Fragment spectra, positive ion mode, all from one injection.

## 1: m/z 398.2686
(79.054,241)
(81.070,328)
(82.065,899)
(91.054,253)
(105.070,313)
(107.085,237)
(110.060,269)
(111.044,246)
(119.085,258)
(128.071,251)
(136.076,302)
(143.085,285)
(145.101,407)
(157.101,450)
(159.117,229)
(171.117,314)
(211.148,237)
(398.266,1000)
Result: Ion formula probably C25H36NO3+. Confidence 0.82. Eluted at 4.6 min.
Annotated peaks: 398.266 C25H36NO3+ (precursor); 211.148 C16H19+; 171.117 C13H15+; 159.117 C12H15+; 157.101 C12H13+; 145.101 C11H13+; 143.085 C11H11+; 136.076 C8H10NO+; 128.071 C6H10NO2+; 119.085 C9H11+; 111.044 C6H7O2+; 110.060 C6H8NO+; 107.085 C8H11+; 105.070 C8H9+; 91.054 C7H7+; 82.065 C5H8N+; 81.070 C6H9+; 79.054 C6H7+

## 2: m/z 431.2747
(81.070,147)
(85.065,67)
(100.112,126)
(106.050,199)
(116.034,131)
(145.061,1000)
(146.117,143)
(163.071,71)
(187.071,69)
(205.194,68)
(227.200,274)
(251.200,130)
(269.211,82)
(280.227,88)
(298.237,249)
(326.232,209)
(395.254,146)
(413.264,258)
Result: C21H39N2O7+; most likely C21H38N2O7 as [M+H]+. No structure assigned. Likely class: Carboxylic acids and derivatives. Confidence 0.98. Eluted at 4.6 min.
Annotated peaks: 413.264 C21H37N2O6+ (H2O lost); 395.254 C21H35N2O5+ (2 H2O lost); 326.232 C18H32NO4+; 298.237 C17H32NO3+; 280.227 C17H30NO2+; 269.211 C16H29O3+; 251.200 C16H27O2+; 227.200 C14H27O2+; 205.194 C15H25+; 187.071 C7H11N2O4+; 163.071 C5H11N2O4+; 146.117 C7H16NO2+; 145.061 C5H9N2O3+; 116.034 C4H6NO3+; 106.050 C3H8NO3+; 100.112 C6H14N+; 85.065 C5H9O+; 81.070 C6H9+

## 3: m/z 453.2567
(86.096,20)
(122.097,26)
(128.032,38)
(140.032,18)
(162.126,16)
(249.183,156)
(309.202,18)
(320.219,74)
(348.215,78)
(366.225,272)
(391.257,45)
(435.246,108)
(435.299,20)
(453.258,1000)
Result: C21H38N2NaO7+; most likely C21H38N2O7 as [M+Na]+. No structure assigned. Confidence 0.97. Eluted at 4.6 min.
Annotated peaks: 453.258 C21H38N2NaO7+ (precursor); 435.246 C21H36N2NaO6+ (H2O lost); 391.257 C20H36N2NaO4+ (CH2O3 lost); 366.225 C18H33NNaO5+ (C3H5NO2 lost); 348.215 C18H31NNaO4+; 320.219 C17H31NNaO3+; 249.183 C14H26NaO2+; 140.032 C4H7NNaO3+; 128.032 C3H7NNaO3+; 122.097 C8H12N+; 86.096 C5H12N+

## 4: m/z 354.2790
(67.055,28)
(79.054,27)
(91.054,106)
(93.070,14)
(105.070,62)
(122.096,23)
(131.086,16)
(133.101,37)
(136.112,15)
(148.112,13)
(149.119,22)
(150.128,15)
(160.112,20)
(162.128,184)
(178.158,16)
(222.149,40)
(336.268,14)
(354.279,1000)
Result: Composition C24H36NO+; not identified further. Confidence 0.99. Eluted at 4.7 min.
Annotated peaks: 354.279 C24H36NO+ (precursor); 336.268 C24H34N+ (H2O lost); 178.158 C12H20N+; 162.128 C11H16N+; 160.112 C11H14N+; 150.128 C10H16N+; 149.119 C10H15N+•; 148.112 C10H14N+; 136.112 C9H14N+; 133.101 C10H13+; 131.086 C10H11+; 122.096 C8H12N+; 105.070 C8H9+; 93.070 C7H9+; 91.054 C7H7+; 79.054 C6H7+; 67.055 C5H7+

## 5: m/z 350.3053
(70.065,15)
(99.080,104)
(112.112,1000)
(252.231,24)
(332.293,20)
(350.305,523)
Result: Composition C22H40NO2+; not identified further. Confidence 1.00. Eluted at 4.8 min.
Annotated peaks: 350.305 C22H40NO2+ (precursor); 112.112 C7H14N+; 99.080 C6H11O+

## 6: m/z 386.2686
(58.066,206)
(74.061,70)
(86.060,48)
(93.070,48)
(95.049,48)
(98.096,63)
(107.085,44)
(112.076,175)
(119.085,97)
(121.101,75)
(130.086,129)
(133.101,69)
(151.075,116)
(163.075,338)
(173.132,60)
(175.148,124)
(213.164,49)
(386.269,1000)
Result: C24H36NO3+; most likely C24H35NO3 as [M+H]+. No structure assigned. Confidence 0.79. Eluted at 4.8 min.
Annotated peaks: 386.269 C24H36NO3+ (precursor); 213.164 C16H21+; 175.148 C13H19+; 173.132 C13H17+; 163.075 C10H11O2+; 151.075 C9H11O2+; 133.101 C10H13+; 130.086 C6H12NO2+; 121.101 C9H13+; 119.085 C9H11+; 112.076 C6H10NO+; 107.085 C8H11+; 98.096 C6H12N+; 95.049 C6H7O+; 93.070 C7H9+; 86.060 C4H8NO+; 74.061 C3H8NO+; 58.066 C3H8N+

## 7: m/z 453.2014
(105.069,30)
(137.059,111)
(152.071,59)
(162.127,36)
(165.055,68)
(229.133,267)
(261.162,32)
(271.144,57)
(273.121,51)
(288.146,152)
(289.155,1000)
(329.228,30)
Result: Formula only (level 4): C25H28N2O6, [M+H]+. Eluted at 4.8 min.
Annotated peaks: 289.155 C16H21N2O3+; 288.146 C16H20N2O3+•; 271.144 C16H19N2O2+; 229.133 C14H17N2O+; 165.055 C9H9O3+; 152.071 C8H10NO2+; 137.059 C8H9O2+

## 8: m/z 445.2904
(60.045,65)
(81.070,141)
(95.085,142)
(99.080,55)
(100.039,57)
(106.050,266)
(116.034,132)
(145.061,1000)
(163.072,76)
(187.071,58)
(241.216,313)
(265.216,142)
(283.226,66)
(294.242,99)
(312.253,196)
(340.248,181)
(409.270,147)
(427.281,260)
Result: C22H41N2O7+; most likely C22H40N2O7 as [M+H]+. No structure assigned. Likely class: Carboxylic acids and derivatives. Confidence 0.98. Eluted at 4.9 min.
Annotated peaks: 427.281 C22H39N2O6+ (H2O lost); 409.270 C22H37N2O5+ (2 H2O lost); 340.248 C19H34NO4+; 312.253 C18H34NO3+; 294.242 C18H32NO2+; 283.226 C17H31O3+; 265.216 C17H29O2+; 241.216 C15H29O2+; 187.071 C7H11N2O4+; 163.072 C5H11N2O4+; 145.061 C5H9N2O3+; 116.034 C4H6NO3+; 106.050 C3H8NO3+; 100.039 C4H6NO2+; 99.080 C6H11O+; 95.085 C7H11+; 81.070 C6H9+; 60.045 C2H6NO+

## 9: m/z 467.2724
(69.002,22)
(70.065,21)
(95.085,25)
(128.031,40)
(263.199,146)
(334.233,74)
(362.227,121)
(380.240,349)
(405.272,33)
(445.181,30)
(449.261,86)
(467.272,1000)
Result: C22H40N2NaO7+; most likely C22H40N2O7 as [M+Na]+. No structure assigned. Likely class: Carboxylic acids and derivatives. Confidence 0.98. Eluted at 4.9 min.
Annotated peaks: 467.272 C22H40N2NaO7+ (precursor); 449.261 C22H38N2NaO6+ (H2O lost); 405.272 C21H38N2NaO4+ (CH2O3 lost); 380.240 C19H35NNaO5+ (C3H5NO2 lost); 263.199 C15H28NaO2+; 128.031 C3H7NNaO3+; 95.085 C7H11+; 70.065 C4H8N+

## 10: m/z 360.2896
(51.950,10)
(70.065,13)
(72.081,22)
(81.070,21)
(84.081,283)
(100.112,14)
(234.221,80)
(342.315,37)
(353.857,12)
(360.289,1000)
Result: Composition C23H38NO2+; not identified further. Confidence 0.99. Eluted at 4.9 min.
Ranked candidates for C23H37NO2 [M+H]+: CC12CC3OC3CC1CCC1C2CCC2(C)C(O)C(N3CCCC3)CC12: 19%; CC12CCC3C(CCC4CC(O)C(N5CCCC5)CC43C)C1CCC2=O: 3%; CC12CCC(O)CC1=CCC1C2CCC2(C)C1CC(O)C2N1CCCC1: 3%; none of these: 75%
Annotated peaks: 360.289 C23H38NO2+ (precursor); 234.221 C16H28N+; 100.112 C6H14N+; 84.081 C5H10N+; 81.070 C6H9+; 72.081 C4H10N+; 70.065 C4H8N+

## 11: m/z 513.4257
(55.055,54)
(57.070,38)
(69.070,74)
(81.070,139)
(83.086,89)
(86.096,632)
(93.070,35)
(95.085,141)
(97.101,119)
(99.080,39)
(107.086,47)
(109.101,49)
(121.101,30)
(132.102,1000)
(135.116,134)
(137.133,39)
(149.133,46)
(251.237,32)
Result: Composition C29H57N2O5+; not identified further. Likely class: Carboxylic acids and derivatives. Confidence 0.94. Eluted at 5.0 min.
Annotated peaks: 149.133 C11H17+; 135.116 C10H15+; 132.102 C6H14NO2+; 109.101 C8H13+; 107.086 C8H11+; 97.101 C7H13+; 95.085 C7H11+; 86.096 C5H12N+; 83.086 C6H11+; 81.070 C6H9+; 69.070 C5H9+; 55.055 C4H7+

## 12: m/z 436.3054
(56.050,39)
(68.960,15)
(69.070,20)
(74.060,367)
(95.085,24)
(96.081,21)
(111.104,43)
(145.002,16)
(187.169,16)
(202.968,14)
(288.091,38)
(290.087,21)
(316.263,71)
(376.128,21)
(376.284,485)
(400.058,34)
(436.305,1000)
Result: Ion formula probably C25H42NO5+. This ion alone may not settle the call. Confidence 0.59. Eluted at 5.0 min.
Annotated peaks: 436.305 C25H42NO5+ (precursor); 376.284 C23H38NO3+ (C2H4O2 lost); 316.263 C21H34NO+; 96.081 C6H10N+; 95.085 C7H11+; 74.060 C3H8NO+; 69.070 C5H9+; 56.050 C3H6N+

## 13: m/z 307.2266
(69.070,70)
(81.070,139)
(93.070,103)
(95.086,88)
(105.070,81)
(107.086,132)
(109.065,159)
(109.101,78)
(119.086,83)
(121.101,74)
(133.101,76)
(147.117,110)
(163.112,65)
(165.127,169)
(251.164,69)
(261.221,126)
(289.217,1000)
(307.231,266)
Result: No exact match. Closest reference: Prostaglandin A1, CCCCCC(O)C=CC1C=CC(=O)C1CCCCCCC(=O)O ([M+H-H2O]+ 319.2268), shifted by -12.0000 (-C). That gives C19H31O3+. The link is tentative. Eluted at 5.1 min.
Annotated peaks: 289.217 C19H29O2+ (H2O lost); 261.221 C18H29O+ (CH2O2 lost); 147.117 C11H15+; 133.101 C10H13+; 121.101 C9H13+; 119.086 C9H11+; 109.101 C8H13+; 109.065 C7H9O+; 107.086 C8H11+; 105.070 C8H9+; 95.086 C7H11+; 93.070 C7H9+; 81.070 C6H9+; 69.070 C5H9+

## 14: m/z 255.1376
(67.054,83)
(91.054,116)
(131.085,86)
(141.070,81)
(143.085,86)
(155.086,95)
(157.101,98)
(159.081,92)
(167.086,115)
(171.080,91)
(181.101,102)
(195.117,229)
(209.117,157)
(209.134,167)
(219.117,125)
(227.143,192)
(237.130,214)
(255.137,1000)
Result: Composition C17H19O2+; not identified further. Confidence 1.00. Eluted at 5.2 min.
Annotated peaks: 255.137 C17H19O2+ (precursor); 227.143 C16H19O+ (CO lost); 219.117 C17H15+ (2 H2O lost); 195.117 C15H15+ (C2H4O2 lost); 181.101 C14H13+ (C3H6O2 lost); 171.080 C12H11O+ (C5H8O lost); 167.086 C13H11+ (C4H8O2 lost); 159.081 C11H11O+ (C6H8O lost); 157.101 C12H13+ (C5H6O2 lost); 155.086 C12H11+; 143.085 C11H11+; 141.070 C11H9+; 131.085 C10H11+; 91.054 C7H7+; 67.054 C5H7+

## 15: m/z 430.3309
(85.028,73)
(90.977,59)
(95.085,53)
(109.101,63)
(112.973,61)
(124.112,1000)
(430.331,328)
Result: Composition C27H44NO3+; not identified further. Confidence 0.99. Eluted at 5.4 min.
Annotated peaks: 430.331 C27H44NO3+ (precursor); 124.112 C8H14N+; 109.101 C8H13+; 95.085 C7H11+; 85.028 C4H5O2+

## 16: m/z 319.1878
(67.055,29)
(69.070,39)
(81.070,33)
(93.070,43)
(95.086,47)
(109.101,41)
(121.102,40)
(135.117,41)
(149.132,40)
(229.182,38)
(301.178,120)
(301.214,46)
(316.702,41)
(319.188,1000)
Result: Composition C17H28NaO4+; not identified further. This ion alone may not settle the call. Confidence 0.96. Eluted at 5.4 min.
Annotated peaks: 319.188 C17H28NaO4+ (precursor); 301.178 C17H26NaO3+ (H2O lost); 149.132 C11H17+; 135.117 C10H15+; 109.101 C8H13+; 95.086 C7H11+; 93.070 C7H9+; 81.070 C6H9+; 69.070 C5H9+; 67.055 C5H7+

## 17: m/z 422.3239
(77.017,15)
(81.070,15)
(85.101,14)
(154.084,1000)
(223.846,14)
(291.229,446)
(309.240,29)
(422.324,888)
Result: Composition C23H45NNaO4+; not identified further. Confidence 0.96. Eluted at 5.5 min.
Annotated peaks: 422.324 C23H45NNaO4+ (precursor); 291.229 C17H32NaO2+; 154.084 C6H13NNaO2+

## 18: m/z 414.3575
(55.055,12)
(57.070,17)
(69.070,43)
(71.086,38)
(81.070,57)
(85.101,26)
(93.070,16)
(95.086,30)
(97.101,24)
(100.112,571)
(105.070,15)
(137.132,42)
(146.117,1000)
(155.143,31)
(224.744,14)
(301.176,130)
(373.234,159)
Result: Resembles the [M+H]+ spectrum of 3-hydroxyheptadecanoyl valine (CCCCCCCCCCCCCCC(O)CC(=O)NC(C(=O)O)C(C)C, m/z 386.3265); the precursor differs by +C2H4. Likely C24H47NO4, observed as [M+H]+. Treat the relationship as a lead only. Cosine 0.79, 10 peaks. Eluted at 5.5 min.
Annotated peaks: 146.117 C7H16NO2+; 137.132 C10H17+; 100.112 C6H14N+; 97.101 C7H13+; 95.086 C7H11+; 93.070 C7H9+; 85.101 C6H13+; 81.070 C6H9+; 71.086 C5H11+; 69.070 C5H9+; 57.070 C4H9+; 55.055 C4H7+

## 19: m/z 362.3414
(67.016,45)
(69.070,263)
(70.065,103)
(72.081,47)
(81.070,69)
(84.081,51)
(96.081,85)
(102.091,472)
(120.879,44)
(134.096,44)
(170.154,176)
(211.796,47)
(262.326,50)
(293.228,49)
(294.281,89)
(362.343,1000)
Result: Composition C24H44NO+; not identified further. Confidence 0.99. Eluted at 5.5 min.
Annotated peaks: 362.343 C24H44NO+ (precursor); 170.154 C10H20NO+; 134.096 C9H12N+; 102.091 C5H12NO+; 96.081 C6H10N+; 84.081 C5H10N+; 81.070 C6H9+; 72.081 C4H10N+; 70.065 C4H8N+; 69.070 C5H9+

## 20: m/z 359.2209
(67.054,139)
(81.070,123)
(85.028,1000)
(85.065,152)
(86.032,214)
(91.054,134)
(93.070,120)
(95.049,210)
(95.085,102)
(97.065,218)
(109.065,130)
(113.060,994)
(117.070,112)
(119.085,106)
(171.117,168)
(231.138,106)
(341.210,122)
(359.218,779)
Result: Unknown. Eluted at 5.6 min.

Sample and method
Source given for the study: environmental samples
MS platform: Q Exactive
Study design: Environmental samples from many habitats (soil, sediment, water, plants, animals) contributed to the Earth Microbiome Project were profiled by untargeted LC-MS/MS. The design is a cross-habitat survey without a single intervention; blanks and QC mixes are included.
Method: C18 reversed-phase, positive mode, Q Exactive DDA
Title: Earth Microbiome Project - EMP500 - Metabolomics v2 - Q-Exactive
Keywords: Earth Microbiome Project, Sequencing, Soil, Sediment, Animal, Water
